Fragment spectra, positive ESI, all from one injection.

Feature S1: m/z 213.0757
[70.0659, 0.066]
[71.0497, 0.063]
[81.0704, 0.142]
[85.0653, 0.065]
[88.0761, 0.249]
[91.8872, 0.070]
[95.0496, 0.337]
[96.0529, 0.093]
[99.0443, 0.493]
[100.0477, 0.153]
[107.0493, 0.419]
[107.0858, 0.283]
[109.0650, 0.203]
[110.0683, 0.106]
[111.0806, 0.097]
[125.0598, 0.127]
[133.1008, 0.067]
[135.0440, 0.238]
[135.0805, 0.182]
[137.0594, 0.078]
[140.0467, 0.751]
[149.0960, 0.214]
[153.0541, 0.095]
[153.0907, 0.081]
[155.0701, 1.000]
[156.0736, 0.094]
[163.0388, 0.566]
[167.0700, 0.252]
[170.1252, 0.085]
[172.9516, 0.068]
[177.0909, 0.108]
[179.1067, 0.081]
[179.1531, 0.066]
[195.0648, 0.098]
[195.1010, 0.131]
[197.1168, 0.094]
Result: Ion C10H13O5+, likely [M+H]+ of C10H12O5; structure open. Eluted at 126 s.
Candidates for C10H12O5 [M+H]+, with the chance of each: Danielone, COc1cc(C(=O)CO)cc(OC)c1O (0.52); 2-hydroxy-1-(3-hydroxy-2,4-dimethoxyphenyl)ethanone, COc1ccc(C(=O)CO)c(OC)c1O (0.03); none of these (0.45)
Peak formulas, by exact mass: 71.0497 C4H7O+; 81.0704 C6H9+; 85.0653 C5H9O+; 95.0496 C6H7O+; 99.0443 C5H7O2+; 107.0493 C7H7O+; 107.0858 C8H11+; 109.0650 C7H9O+; 111.0806 C7H11O+; 125.0598 C7H9O2+ (C3H4O3 lost); 135.0440 C8H7O2+ (C2H6O3 lost); 135.0805 C9H11O+ (CH2O4 lost); 137.0594 C8H9O2+ (C2H4O3 lost); 140.0467 C7H8O3+•; 153.0541 C8H9O3+ (C2H4O2 lost); 155.0701 C8H11O3+ (C2H2O2 lost); 163.0388 C9H7O3+ (CH6O2 lost); 167.0700 C9H11O3+ (CH2O2 lost); 195.0648 C10H11O4+ (H2O lost)

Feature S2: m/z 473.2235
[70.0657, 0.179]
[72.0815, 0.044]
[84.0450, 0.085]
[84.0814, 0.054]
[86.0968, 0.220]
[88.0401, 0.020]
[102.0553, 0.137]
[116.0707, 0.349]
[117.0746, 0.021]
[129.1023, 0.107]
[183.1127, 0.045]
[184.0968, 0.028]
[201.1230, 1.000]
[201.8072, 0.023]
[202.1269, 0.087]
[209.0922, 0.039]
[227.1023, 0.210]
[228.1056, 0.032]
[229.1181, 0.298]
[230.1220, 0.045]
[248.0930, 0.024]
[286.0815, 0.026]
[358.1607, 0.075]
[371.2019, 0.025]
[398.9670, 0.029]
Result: Ion C20H33N4O9+, likely [M+H]+ of C20H32N4O9; structure open. Eluted at 132 s.
Candidates for C20H32N4O9 [M+H]+, with the chance of each: CC(C)CC(NC(=O)C(N)CC(=O)O)C(=O)NC(CCC(=O)O)C(=O)N1CCCC1C(=O)O (in silico) (0.09); CCC(C)C(NC(=O)C(N)CC(=O)O)C(=O)NC(CCC(=O)O)C(=O)N1CCCC1C(=O)O (in silico) (0.05); none of these (0.86)
Peak formulas, by exact mass: 70.0657 C4H8N+; 72.0815 C4H10N+; 84.0450 C4H6NO+; 84.0814 C5H10N+; 86.0968 C5H12N+; 102.0553 C4H8NO2+; 116.0707 C5H10NO2+; 129.1023 C6H13N2O+; 183.1127 C9H15N2O2+; 201.1230 C9H17N2O3+; 227.1023 C10H15N2O4+; 229.1181 C10H17N2O4+; 358.1607 C15H24N3O7+

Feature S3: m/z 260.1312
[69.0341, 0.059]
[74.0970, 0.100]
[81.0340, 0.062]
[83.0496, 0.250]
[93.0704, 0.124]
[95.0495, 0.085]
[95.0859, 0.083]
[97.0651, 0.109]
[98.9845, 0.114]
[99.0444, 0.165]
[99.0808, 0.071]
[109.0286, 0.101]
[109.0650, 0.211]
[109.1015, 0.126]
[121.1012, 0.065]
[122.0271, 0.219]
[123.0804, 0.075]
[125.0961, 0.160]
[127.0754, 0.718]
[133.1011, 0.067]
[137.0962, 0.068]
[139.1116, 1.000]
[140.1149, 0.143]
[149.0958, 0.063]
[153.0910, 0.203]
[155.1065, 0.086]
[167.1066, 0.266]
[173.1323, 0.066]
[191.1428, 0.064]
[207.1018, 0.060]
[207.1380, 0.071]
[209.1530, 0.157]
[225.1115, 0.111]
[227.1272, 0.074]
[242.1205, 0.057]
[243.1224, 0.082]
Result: Ion C12H22NO3S+, likely [M+H]+ of C12H21NO3S; structure open. Class: Carboxylic acids and derivatives. Eluted at 151 s.
Peak formulas, by exact mass: 69.0341 C4H5O+; 74.0970 C4H12N+; 81.0340 C5H5O+; 83.0496 C5H7O+; 93.0704 C7H9+; 95.0495 C6H7O+; 95.0859 C7H11+; 97.0651 C6H9O+; 99.0444 C5H7O2+; 99.0808 C6H11O+; 109.0286 C6H5O2+; 109.0650 C7H9O+; 109.1015 C8H13+; 121.1012 C9H13+; 122.0271 C3H8NO2S+; 123.0804 C8H11O+; 125.0961 C8H13O+; 127.0754 C7H11O2+; 133.1011 C10H13+; 137.0962 C9H13O+; 139.1116 C9H15O+; 149.0958 C10H13O+; 153.0910 C9H13O2+; 155.1065 C9H15O2+; 167.1066 C10H15O2+ (C2H7NOS lost); 242.1205 C12H20NO2S+ (H2O lost)

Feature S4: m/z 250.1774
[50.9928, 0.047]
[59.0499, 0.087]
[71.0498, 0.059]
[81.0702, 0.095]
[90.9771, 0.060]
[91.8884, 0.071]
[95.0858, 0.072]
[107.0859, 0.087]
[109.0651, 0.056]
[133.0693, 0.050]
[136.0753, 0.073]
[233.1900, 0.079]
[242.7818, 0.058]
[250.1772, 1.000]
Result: Ion formula C13H25NNaO2+; adduct and structure open. Another ion of the same compound would help confirm this. Eluted at 242 s.
Peak formulas, by exact mass: 59.0499 C3H7O+; 71.0498 C4H7O+; 81.0702 C6H9+; 95.0858 C7H11+; 107.0859 C8H11+; 109.0651 C7H9O+; 250.1772 C13H25NNaO2+ (precursor)

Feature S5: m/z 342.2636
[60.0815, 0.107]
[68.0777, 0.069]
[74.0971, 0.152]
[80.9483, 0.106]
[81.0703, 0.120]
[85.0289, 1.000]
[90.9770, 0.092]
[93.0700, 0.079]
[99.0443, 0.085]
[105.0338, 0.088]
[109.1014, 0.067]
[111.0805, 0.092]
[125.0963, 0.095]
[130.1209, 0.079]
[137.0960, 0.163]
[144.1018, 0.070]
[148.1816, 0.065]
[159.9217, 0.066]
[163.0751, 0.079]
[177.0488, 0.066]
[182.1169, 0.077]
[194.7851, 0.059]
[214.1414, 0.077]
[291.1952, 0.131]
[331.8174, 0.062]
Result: Ion formula C19H36NO4+; adduct and structure open. Class: Fatty Acyls. Eluted at 270 s.
Peak formulas, by exact mass: 60.0815 C3H10N+; 74.0971 C4H12N+; 81.0703 C6H9+; 85.0289 C4H5O2+; 93.0700 C7H9+; 99.0443 C5H7O2+; 105.0338 C7H5O+; 109.1014 C8H13+; 111.0805 C7H11O+; 125.0963 C8H13O+; 137.0960 C9H13O+; 144.1018 C7H14NO2+; 163.0751 C10H11O2+; 182.1169 C10H16NO2+

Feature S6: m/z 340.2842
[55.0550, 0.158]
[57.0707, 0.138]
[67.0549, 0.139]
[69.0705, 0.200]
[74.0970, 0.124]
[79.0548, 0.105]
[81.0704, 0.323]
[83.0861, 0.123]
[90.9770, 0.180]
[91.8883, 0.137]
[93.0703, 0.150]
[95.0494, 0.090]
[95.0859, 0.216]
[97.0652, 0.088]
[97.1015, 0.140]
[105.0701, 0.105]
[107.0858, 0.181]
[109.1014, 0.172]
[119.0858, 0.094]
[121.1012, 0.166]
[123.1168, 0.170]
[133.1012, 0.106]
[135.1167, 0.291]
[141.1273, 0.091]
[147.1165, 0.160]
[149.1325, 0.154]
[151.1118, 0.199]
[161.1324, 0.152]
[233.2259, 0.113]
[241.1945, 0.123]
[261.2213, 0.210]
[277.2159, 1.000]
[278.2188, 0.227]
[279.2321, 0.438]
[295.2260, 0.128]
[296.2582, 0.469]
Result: Ion formula C20H38NO3+; adduct and structure open. Eluted at 341 s.
Peak formulas, by exact mass: 55.0550 C4H7+; 57.0707 C4H9+; 67.0549 C5H7+; 69.0705 C5H9+; 74.0970 C4H12N+; 79.0548 C6H7+; 81.0704 C6H9+; 83.0861 C6H11+; 93.0703 C7H9+; 95.0494 C6H7O+; 95.0859 C7H11+; 97.0652 C6H9O+; 97.1015 C7H13+; 105.0701 C8H9+; 107.0858 C8H11+; 109.1014 C8H13+; 119.0858 C9H11+; 121.1012 C9H13+; 123.1168 C9H15+; 133.1012 C10H13+; 135.1167 C10H15+; 141.1273 C9H17O+; 147.1165 C11H15+; 149.1325 C11H17+; 151.1118 C10H15O+; 161.1324 C12H17+; 233.2259 C17H29+; 241.1945 C18H25+ (C2H13NO3 lost); 261.2213 C18H29O+ (C2H9NO2 lost); 277.2159 C18H29O2+ (C2H9NO lost); 279.2321 C18H31O2+ (C2H7NO lost); 296.2582 C18H34NO2+ (C2H4O lost)

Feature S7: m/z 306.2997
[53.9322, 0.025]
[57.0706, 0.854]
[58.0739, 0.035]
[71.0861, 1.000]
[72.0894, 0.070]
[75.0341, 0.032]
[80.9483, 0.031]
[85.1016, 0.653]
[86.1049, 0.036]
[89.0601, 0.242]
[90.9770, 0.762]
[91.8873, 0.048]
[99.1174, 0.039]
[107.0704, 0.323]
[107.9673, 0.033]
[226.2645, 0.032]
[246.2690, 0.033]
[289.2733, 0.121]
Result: Ion C17H40NO3+, likely [M+NH4]+ of C17H36O3; structure open. Class: Organooxygen compounds. Eluted at 363 s.
Candidates for C17H36O3 [M+NH4]+, with the chance of each: 2-[2-(11-methyldodecoxy)ethoxy]ethanol, CC(C)CCCCCCCCCCOCCOCCO (0.07); 2-(2-tridecoxyethoxy)ethanol, CCCCCCCCCCCCCOCCOCCO (0.06); none of these (0.87)
Peak formulas, by exact mass: 57.0706 C4H9+; 71.0861 C5H11+; 85.1016 C6H13+; 107.0704 C4H11O3+; 289.2733 C17H37O3+ (NH3 lost)

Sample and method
Organism or sample type: Homo sapiens
Mass spectrometer: Q Exactive
Study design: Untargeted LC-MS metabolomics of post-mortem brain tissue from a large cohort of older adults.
Material: brain tissue
Data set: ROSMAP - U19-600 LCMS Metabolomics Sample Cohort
